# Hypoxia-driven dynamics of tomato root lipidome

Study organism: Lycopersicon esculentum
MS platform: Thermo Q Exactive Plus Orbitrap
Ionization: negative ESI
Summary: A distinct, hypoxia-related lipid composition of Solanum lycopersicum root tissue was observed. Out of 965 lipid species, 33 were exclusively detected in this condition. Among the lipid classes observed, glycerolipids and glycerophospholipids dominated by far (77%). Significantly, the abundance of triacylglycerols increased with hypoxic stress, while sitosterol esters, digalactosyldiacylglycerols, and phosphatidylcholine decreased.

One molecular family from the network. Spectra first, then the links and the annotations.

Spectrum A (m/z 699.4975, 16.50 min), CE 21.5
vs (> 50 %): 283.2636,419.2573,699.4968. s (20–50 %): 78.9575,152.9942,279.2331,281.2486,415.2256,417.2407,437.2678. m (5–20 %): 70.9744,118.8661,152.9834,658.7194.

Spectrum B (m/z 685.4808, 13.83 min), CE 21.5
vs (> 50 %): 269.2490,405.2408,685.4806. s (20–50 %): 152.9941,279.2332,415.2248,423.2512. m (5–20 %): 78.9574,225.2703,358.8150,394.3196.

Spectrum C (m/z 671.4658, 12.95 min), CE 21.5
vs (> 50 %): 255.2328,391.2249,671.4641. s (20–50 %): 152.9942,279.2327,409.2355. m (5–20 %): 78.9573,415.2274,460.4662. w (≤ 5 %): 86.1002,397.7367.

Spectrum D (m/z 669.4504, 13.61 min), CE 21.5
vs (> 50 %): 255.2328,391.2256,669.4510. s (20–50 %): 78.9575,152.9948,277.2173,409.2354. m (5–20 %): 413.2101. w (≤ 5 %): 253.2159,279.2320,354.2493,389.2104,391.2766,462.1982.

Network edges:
C = D +H2 (2.0155)
B = C +CH2 (14.0150)
A = C +C2H4 (28.0316)

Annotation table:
D: Head-group and chain ions give phosphatidic acid: PA 16:0_18:3, C37H67O8P, [M-H]-. Chain lengths come from the fragments; sn-positions and double-bond positions are open.
C: Composition C37H68O8P-; not identified further. Class: Glycerophospholipids.
B: Composition C38H70O8P-; not identified further. Class: Glycerophospholipids.
A: Ion C39H72O8P-, likely [M-H]- of C39H73O8P; structure open. Class: Glycerophospholipids.
